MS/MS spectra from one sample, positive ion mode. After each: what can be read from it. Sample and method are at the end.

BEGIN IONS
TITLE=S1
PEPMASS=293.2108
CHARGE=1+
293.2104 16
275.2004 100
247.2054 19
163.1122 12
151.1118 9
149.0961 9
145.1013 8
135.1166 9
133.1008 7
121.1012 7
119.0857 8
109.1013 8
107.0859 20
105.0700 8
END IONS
Ion formula C18H29O3+; adduct and structure open. (p = 1.00). It comes off at 7.8 min.
Annotated peaks: 105.0700: C8H9+; 107.0859: C8H11+; 109.1013: C8H13+; 119.0857: C9H11+; 135.1166: C10H15+; 145.1013: C11H13+; 149.0961: C10H13O+; 151.1118: C10H15O+; 163.1122: C11H15O+; 247.2054: C17H27O+; 275.2004: C18H27O2+; 293.2104: precursor

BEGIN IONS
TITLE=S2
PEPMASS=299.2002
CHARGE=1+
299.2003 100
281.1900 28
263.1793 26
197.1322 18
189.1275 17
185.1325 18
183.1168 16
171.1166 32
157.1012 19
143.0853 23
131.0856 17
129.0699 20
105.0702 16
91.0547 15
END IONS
Ion formula C20H27O2+; adduct and structure open. (p = 1.00). It comes off at 7.6 min.
Annotated peaks: 91.0547: C7H7+; 105.0702: C8H9+; 129.0699: C10H9+; 131.0856: C10H11+; 143.0853: C11H11+; 157.1012: C12H13+; 171.1166: C13H15+; 183.1168: C14H15+; 185.1325: C14H17+; 189.1275: C13H17O+; 197.1322: C15H17+; 263.1793: C20H23+; 281.1900: C20H25O+; 299.2003: precursor

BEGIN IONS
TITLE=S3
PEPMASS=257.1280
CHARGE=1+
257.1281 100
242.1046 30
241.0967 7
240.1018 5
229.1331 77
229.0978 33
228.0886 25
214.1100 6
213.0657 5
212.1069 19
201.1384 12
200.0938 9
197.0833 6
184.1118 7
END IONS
Ion formula C15H17N2O2+; adduct and structure open. May be an in-source fragment. (p = 1.00). It comes off at 7.0 min.
Annotated peaks: 184.1118: C13H14N+; 200.0938: C12H12N2O+•; 201.1384: C13H17N2+; 212.1069: C14H14NO+; 213.0657: C12H9N2O2+; 229.0978: C13H13N2O2+; 229.1331: C14H17N2O+; 240.1018: C15H14NO2+; 241.0967: C14H13N2O2+; 242.1046: C14H14N2O2+•; 257.1281: precursor

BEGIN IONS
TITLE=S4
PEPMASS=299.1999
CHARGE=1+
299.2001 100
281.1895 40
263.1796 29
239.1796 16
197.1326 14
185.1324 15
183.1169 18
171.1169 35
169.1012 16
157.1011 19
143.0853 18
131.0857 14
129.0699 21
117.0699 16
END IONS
Ion formula C20H27O2+; adduct and structure open. (p = 1.00). It comes off at 7.0 min.
Annotated peaks: 117.0699: C9H9+; 129.0699: C10H9+; 131.0857: C10H11+; 143.0853: C11H11+; 157.1011: C12H13+; 169.1012: C13H13+; 171.1169: C13H15+; 183.1169: C14H15+; 185.1324: C14H17+; 197.1326: C15H17+; 239.1796: C18H23+; 263.1796: C20H23+; 281.1895: C20H25O+; 299.2001: precursor

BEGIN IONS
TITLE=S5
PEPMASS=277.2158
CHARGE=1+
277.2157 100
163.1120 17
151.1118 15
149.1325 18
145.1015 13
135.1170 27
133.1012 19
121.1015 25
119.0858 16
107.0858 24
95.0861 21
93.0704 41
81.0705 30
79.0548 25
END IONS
Ion formula C18H29O2+; adduct and structure open. (p = 1.00). It comes off at 7.2 min.
Annotated peaks: 79.0548: C6H7+; 81.0705: C6H9+; 93.0704: C7H9+; 95.0861: C7H11+; 107.0858: C8H11+; 119.0858: C9H11+; 135.1170: C10H15+; 145.1015: C11H13+; 149.1325: C11H17+; 151.1118: C10H15O+; 163.1120: C11H15O+; 277.2157: precursor

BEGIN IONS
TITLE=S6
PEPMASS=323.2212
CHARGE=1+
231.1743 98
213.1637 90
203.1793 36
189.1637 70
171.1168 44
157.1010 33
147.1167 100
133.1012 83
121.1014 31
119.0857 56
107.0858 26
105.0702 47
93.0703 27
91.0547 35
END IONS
Ion formula C19H31O4+; adduct and structure open. (p = 1.00). It comes off at 7.7 min.
Annotated peaks: 91.0547: C7H7+; 93.0703: C7H9+; 105.0702: C8H9+; 107.0858: C8H11+; 119.0857: C9H11+; 147.1167: C11H15+; 157.1010: C12H13+; 171.1168: C13H15+; 189.1637: C14H21+; 203.1793: C15H23+; 213.1637: C16H21+; 231.1743: C16H23O+

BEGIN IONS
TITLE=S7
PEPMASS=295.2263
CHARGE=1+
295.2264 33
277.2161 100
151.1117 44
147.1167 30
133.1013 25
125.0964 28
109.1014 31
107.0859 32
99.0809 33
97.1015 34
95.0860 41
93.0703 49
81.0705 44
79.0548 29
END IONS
Ion formula C18H31O3+; adduct and structure open. (p = 1.00). It comes off at 7.2 min.
Annotated peaks: 79.0548: C6H7+; 81.0705: C6H9+; 93.0703: C7H9+; 95.0860: C7H11+; 97.1015: C7H13+; 99.0809: C6H11O+; 107.0859: C8H11+; 109.1014: C8H13+; 125.0964: C8H13O+; 147.1167: C11H15+; 151.1117: C10H15O+; 277.2161: C18H29O2+; 295.2264: precursor

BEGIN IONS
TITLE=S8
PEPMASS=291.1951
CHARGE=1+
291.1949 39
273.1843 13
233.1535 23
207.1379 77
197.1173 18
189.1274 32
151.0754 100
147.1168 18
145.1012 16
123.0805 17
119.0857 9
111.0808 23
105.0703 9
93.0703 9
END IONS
Ion formula C18H27O3+; adduct and structure open. (p = 0.99). It comes off at 7.9 min.
Annotated peaks: 93.0703: C7H9+; 105.0703: C8H9+; 111.0808: C7H11O+; 119.0857: C9H11+; 123.0805: C8H11O+; 145.1012: C11H13+; 147.1168: C11H15+; 151.0754: C9H11O2+; 189.1274: C13H17O+; 197.1173: C11H17O3+; 207.1379: C13H19O2+; 233.1535: C15H21O2+; 291.1949: precursor

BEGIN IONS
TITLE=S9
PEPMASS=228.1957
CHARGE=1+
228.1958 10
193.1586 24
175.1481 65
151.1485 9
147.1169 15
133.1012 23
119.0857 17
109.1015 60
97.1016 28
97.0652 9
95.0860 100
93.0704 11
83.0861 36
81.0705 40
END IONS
Ion formula C13H26NO2+; adduct and structure open. Class: Fatty Acyls. (p = 1.00). It comes off at 8.0 min.
Annotated peaks: 81.0705: C6H9+; 83.0861: C6H11+; 93.0704: C7H9+; 95.0860: C7H11+; 97.0652: C6H9O+; 97.1016: C7H13+; 109.1015: C8H13+; 119.0857: C9H11+; 147.1169: C11H15+; 151.1485: C11H19+; 175.1481: C13H19+; 193.1586: C13H21O+; 228.1958: precursor

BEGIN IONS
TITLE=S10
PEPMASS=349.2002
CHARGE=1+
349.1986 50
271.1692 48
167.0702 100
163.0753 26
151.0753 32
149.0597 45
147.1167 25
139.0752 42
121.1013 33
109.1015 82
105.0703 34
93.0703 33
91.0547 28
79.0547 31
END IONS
Ion formula C20H29O5+; adduct and structure open. (p = 0.99). It comes off at 7.5 min.
Annotated peaks: 79.0547: C6H7+; 91.0547: C7H7+; 93.0703: C7H9+; 105.0703: C8H9+; 109.1015: C8H13+; 139.0752: C8H11O2+; 147.1167: C11H15+; 149.0597: C9H9O2+; 151.0753: C9H11O2+; 163.0753: C10H11O2+; 167.0702: C9H11O3+; 271.1692: C18H23O2+; 349.1986: precursor

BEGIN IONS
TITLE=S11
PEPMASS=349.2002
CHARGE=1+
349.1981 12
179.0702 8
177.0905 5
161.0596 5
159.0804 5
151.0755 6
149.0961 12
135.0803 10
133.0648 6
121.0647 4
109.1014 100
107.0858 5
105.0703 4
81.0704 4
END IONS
Ion formula C20H29O5+; adduct and structure open. (p = 1.00). It comes off at 7.1 min.
Annotated peaks: 81.0704: C6H9+; 105.0703: C8H9+; 107.0858: C8H11+; 109.1014: C8H13+; 121.0647: C8H9O+; 133.0648: C9H9O+; 135.0803: C9H11O+; 149.0961: C10H13O+; 151.0755: C9H11O2+; 159.0804: C11H11O+; 161.0596: C10H9O2+; 177.0905: C11H13O2+; 179.0702: C10H11O3+; 349.1981: precursor

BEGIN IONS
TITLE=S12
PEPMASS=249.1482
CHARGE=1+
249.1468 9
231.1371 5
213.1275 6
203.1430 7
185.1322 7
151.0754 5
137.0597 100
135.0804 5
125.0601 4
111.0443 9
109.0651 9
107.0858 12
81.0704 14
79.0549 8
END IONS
C15H21O3+; most likely C15H20O3 as [M+H]+. No structure assigned. (p = 0.84). It comes off at 7.1 min.
Annotated peaks: 79.0549: C6H7+; 81.0704: C6H9+; 107.0858: C8H11+; 109.0651: C7H9O+; 111.0443: C6H7O2+; 125.0601: C7H9O2+; 135.0804: C9H11O+; 137.0597: C8H9O2+; 151.0754: C9H11O2+; 185.1322: C14H17+; 203.1430: C14H19O+; 213.1275: C15H17O+; 249.1468: precursor

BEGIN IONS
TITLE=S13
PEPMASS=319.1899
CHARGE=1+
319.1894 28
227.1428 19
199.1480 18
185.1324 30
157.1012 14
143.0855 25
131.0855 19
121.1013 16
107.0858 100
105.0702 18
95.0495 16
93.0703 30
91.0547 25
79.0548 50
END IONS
Ion formula C19H27O4+; adduct and structure open. (p = 1.00). It comes off at 7.0 min.
Annotated peaks: 79.0548: C6H7+; 91.0547: C7H7+; 93.0703: C7H9+; 95.0495: C6H7O+; 105.0702: C8H9+; 107.0858: C8H11+; 131.0855: C10H11+; 143.0855: C11H11+; 157.1012: C12H13+; 185.1324: C14H17+; 199.1480: C15H19+; 227.1428: C16H19O+; 319.1894: precursor

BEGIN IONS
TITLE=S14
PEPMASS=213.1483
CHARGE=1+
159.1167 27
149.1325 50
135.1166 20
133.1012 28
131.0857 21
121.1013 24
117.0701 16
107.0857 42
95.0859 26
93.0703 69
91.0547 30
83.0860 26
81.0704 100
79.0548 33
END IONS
Ion formula C12H21O3+; adduct and structure open. (p = 1.00). It comes off at 7.3 min.
Annotated peaks: 79.0548: C6H7+; 81.0704: C6H9+; 83.0860: C6H11+; 91.0547: C7H7+; 93.0703: C7H9+; 95.0859: C7H11+; 107.0857: C8H11+; 117.0701: C9H9+; 131.0857: C10H11+; 135.1166: C10H15+; 149.1325: C11H17+; 159.1167: C12H15+

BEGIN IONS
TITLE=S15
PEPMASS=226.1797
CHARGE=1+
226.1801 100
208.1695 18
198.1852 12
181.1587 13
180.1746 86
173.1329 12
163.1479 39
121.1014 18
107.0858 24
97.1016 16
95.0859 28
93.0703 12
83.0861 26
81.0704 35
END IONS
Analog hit: Brassylic acid | O=C(O)CCCCCCCCCCCC(=O)O | [M+H-H2O]+ | delta -0.9840 | +HN -O. That gives C13H24NO2+. Reads as O replaced by NH (such as acid to amide). Treat the relationship as a lead only. It comes off at 7.1 min.
Annotated peaks: 81.0704: C6H9+; 83.0861: C6H11+; 93.0703: C7H9+; 95.0859: C7H11+; 97.1016: C7H13+; 107.0858: C8H11+; 163.1479: C12H19+; 173.1329: C13H17+; 180.1746: C12H22N+; 181.1587: C12H21O+; 208.1695: C13H22NO+; 226.1801: precursor

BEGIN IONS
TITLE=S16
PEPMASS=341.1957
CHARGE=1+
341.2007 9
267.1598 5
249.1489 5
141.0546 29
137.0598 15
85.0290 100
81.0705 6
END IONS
Best ion formula, uncertain: C18H29O6+. (p = 0.79). It comes off at 8.0 min.
Annotated peaks: 81.0705: C6H9+; 85.0290: C4H5O2+; 137.0598: C8H9O2+; 141.0546: C7H9O3+; 249.1489: C15H21O3+; 267.1598: C15H23O4+

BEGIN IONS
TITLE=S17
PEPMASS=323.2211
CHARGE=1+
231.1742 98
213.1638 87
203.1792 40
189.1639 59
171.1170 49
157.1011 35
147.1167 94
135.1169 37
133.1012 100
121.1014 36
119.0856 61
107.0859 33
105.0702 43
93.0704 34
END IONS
Ion formula C19H31O4+; adduct and structure open. (p = 1.00). It comes off at 6.9 min.
Annotated peaks: 93.0704: C7H9+; 105.0702: C8H9+; 107.0859: C8H11+; 119.0856: C9H11+; 135.1169: C10H15+; 147.1167: C11H15+; 157.1011: C12H13+; 171.1170: C13H15+; 189.1639: C14H21+; 203.1792: C15H23+; 213.1638: C16H21+; 231.1742: C16H23O+

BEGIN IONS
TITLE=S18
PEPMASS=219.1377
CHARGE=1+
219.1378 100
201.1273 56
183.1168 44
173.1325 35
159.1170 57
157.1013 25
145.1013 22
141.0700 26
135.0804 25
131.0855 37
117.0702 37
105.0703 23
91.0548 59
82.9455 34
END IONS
Ion formula C14H19O2+; adduct and structure open. (p = 1.00). It comes off at 8.1 min.
Annotated peaks: 91.0548: C7H7+; 105.0703: C8H9+; 117.0702: C9H9+; 131.0855: C10H11+; 135.0804: C9H11O+; 141.0700: C11H9+; 145.1013: C11H13+; 157.1013: C12H13+; 159.1170: C12H15+; 173.1325: C13H17+; 183.1168: C14H15+; 201.1273: C14H17O+; 219.1378: precursor

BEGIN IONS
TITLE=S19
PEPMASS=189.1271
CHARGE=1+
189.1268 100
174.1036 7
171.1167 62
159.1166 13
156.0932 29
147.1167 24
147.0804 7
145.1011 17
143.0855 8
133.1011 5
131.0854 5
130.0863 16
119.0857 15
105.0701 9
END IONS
Ion formula C13H17O+; adduct and structure open. (p = 1.00). It comes off at 7.0 min.
Annotated peaks: 105.0701: C8H9+; 119.0857: C9H11+; 131.0854: C10H11+; 143.0855: C11H11+; 145.1011: C11H13+; 147.0804: C10H11O+; 147.1167: C11H15+; 156.0932: C12H12+•; 159.1166: C12H15+; 171.1167: C13H15+; 174.1036: C12H14O+•; 189.1268: precursor

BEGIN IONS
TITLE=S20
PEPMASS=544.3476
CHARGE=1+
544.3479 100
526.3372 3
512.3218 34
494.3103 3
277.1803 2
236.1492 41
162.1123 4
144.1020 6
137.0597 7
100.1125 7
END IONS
C28H50NO9+ fits the precursor and fragments; [M+H]+ of C28H49NO9. Structure not assigned. It comes off at 7.9 min.
Annotated peaks: 100.1125: C6H14N+; 137.0597: C8H9O2+; 144.1020: C7H14NO2+; 162.1123: C7H16NO3+; 236.1492: C10H22NO5+; 277.1803: C17H25O3+; 512.3218: C27H46NO8+; 526.3372: C28H48NO8+; 544.3479: precursor

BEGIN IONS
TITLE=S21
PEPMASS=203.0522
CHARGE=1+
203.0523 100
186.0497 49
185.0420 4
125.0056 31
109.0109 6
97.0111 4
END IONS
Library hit: Diphenylsulfoxide; C12H10OS; [M+H]+; O=S(c1ccccc1)c1ccccc1. (Benzenoids / Benzene and substituted derivatives). It comes off at 7.0 min.
Annotated peaks: 97.0111: C5H5S+; 109.0109: C6H5S+; 125.0056: C6H5OS+ from *S(=O)c1ccccc1; 185.0420: C12H9S+; 186.0497: C12H10S+•; 203.0523: precursor

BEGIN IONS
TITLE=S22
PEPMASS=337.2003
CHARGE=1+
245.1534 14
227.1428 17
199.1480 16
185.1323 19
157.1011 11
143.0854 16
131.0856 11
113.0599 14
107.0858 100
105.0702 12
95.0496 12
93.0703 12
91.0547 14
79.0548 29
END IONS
Ion formula C19H29O5+; adduct and structure open. (p = 0.99). It comes off at 7.0 min.
Annotated peaks: 79.0548: C6H7+; 91.0547: C7H7+; 93.0703: C7H9+; 95.0496: C6H7O+; 105.0702: C8H9+; 107.0858: C8H11+; 113.0599: C6H9O2+; 131.0856: C10H11+; 143.0854: C11H11+; 157.1011: C12H13+; 185.1323: C14H17+; 199.1480: C15H19+; 227.1428: C16H19O+; 245.1534: C16H21O2+

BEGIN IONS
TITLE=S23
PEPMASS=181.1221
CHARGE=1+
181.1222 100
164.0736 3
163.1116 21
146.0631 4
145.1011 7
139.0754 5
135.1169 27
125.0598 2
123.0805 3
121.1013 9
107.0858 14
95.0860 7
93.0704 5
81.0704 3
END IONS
C11H16O2, seen as [M+H]+. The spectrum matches Dihydroactinidiolide, CC1(C)CCCC2(C)OC(=O)C=C12 (MSI level 2). (Organoheterocyclic compounds > Benzofurans). It comes off at 7.6 min.
Annotated peaks: 81.0704: C6H9+; 93.0704: C7H9+; 95.0860: C7H11+; 107.0858: C8H11+; 123.0805: C8H11O+; 125.0598: C7H9O2+; 135.1169: C10H15+; 139.0754: C8H11O2+; 145.1011: C11H13+; 163.1116: C11H15O+; 181.1222: precursor

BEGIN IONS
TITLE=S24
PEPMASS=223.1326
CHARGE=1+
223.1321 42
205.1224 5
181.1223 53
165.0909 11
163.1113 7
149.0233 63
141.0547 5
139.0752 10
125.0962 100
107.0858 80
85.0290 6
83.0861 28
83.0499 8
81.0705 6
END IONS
Ion formula C13H19O3+; adduct and structure open. (p = 0.99). It comes off at 7.7 min.
Annotated peaks: 81.0705: C6H9+; 83.0499: C5H7O+; 83.0861: C6H11+; 85.0290: C4H5O2+; 107.0858: C8H11+; 125.0962: C8H13O+; 139.0752: C8H11O2+; 141.0547: C7H9O3+; 163.1113: C11H15O+; 165.0909: C10H13O2+; 181.1223: C11H17O2+; 205.1224: C13H17O2+; 223.1321: precursor

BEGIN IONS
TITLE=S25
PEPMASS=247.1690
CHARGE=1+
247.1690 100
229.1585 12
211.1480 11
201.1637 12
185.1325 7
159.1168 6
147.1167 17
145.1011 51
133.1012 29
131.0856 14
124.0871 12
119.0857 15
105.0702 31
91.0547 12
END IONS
Ion formula C16H23O2+; adduct and structure open. (p = 1.00). It comes off at 7.7 min.
Annotated peaks: 91.0547: C7H7+; 105.0702: C8H9+; 119.0857: C9H11+; 131.0856: C10H11+; 145.1011: C11H13+; 147.1167: C11H15+; 159.1168: C12H15+; 185.1325: C14H17+; 201.1637: C15H21+; 211.1480: C16H19+; 229.1585: C16H21O+; 247.1690: precursor

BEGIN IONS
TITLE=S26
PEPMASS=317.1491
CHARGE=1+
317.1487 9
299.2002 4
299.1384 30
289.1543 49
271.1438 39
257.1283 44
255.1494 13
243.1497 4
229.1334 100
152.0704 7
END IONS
C17H21N2O4+; most likely C17H20N2O4 as [M+H]+. No structure assigned. Class: Tetrapyrroles and derivatives. (p = 0.85). It comes off at 7.1 min.
Annotated peaks: 152.0704: C8H10NO2+; 229.1334: C14H17N2O+; 243.1497: C15H19N2O+; 255.1494: C16H19N2O+; 257.1283: C15H17N2O2+; 271.1438: C16H19N2O2+; 289.1543: C16H21N2O3+; 317.1487: precursor
Structure candidates for C17H20N2O4 [M+H]+, most likely first: 11% CCC1=C(C)C(=O)NC1=Cc1[nH]c(C=O)c(CCC(=O)O)c1C (in silico); 5% CCC1=C(C)C(=Cc2[nH]c(C=O)c(CCC(=O)O)c2C)NC1=O (in silico); 84% not listed

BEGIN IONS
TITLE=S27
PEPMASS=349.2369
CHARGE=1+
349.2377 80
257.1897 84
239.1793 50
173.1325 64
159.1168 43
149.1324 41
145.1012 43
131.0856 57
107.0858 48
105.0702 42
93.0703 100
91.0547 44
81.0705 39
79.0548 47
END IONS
Ion formula C21H33O4+; adduct and structure open. (p = 1.00). It comes off at 7.9 min.
Annotated peaks: 79.0548: C6H7+; 81.0705: C6H9+; 91.0547: C7H7+; 93.0703: C7H9+; 105.0702: C8H9+; 107.0858: C8H11+; 131.0856: C10H11+; 145.1012: C11H13+; 149.1324: C11H17+; 159.1168: C12H15+; 173.1325: C13H17+; 239.1793: C18H23+; 257.1897: C18H25O+; 349.2377: precursor

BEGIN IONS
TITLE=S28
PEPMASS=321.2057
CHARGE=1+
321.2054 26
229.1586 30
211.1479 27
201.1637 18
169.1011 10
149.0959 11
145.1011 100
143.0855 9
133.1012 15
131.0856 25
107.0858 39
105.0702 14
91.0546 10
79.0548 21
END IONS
Ion formula C19H29O4+; adduct and structure open. (p = 1.00). It comes off at 7.2 min.
Annotated peaks: 79.0548: C6H7+; 91.0546: C7H7+; 105.0702: C8H9+; 107.0858: C8H11+; 131.0856: C10H11+; 143.0855: C11H11+; 145.1011: C11H13+; 149.0959: C10H13O+; 169.1011: C13H13+; 201.1637: C15H21+; 211.1479: C16H19+; 229.1586: C16H21O+; 321.2054: precursor

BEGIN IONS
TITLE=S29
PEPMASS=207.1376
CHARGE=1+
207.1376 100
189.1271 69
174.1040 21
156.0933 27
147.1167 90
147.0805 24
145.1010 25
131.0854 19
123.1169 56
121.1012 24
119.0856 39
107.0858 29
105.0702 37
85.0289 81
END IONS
Ion formula C13H19O2+; adduct and structure open. (p = 1.00). It comes off at 7.0 min.
Annotated peaks: 85.0289: C4H5O2+; 105.0702: C8H9+; 107.0858: C8H11+; 119.0856: C9H11+; 123.1169: C9H15+; 131.0854: C10H11+; 145.1010: C11H13+; 147.0805: C10H11O+; 147.1167: C11H15+; 156.0933: C12H12+•; 174.1040: C12H14O+•; 189.1271: C13H17O+; 207.1376: precursor

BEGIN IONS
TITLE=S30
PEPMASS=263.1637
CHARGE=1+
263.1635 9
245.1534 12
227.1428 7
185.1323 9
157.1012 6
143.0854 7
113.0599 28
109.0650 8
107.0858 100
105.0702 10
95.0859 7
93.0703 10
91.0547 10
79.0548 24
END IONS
Ion formula C16H23O3+; adduct and structure open. (p = 1.00). It comes off at 7.5 min.
Annotated peaks: 79.0548: C6H7+; 91.0547: C7H7+; 93.0703: C7H9+; 95.0859: C7H11+; 105.0702: C8H9+; 107.0858: C8H11+; 109.0650: C7H9O+; 113.0599: C6H9O2+; 143.0854: C11H11+; 157.1012: C12H13+; 185.1323: C14H17+; 227.1428: C16H19O+; 245.1534: C16H21O2+; 263.1635: precursor

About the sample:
Source given for the study: environmental samples
Acquired on: Q Exactive
Study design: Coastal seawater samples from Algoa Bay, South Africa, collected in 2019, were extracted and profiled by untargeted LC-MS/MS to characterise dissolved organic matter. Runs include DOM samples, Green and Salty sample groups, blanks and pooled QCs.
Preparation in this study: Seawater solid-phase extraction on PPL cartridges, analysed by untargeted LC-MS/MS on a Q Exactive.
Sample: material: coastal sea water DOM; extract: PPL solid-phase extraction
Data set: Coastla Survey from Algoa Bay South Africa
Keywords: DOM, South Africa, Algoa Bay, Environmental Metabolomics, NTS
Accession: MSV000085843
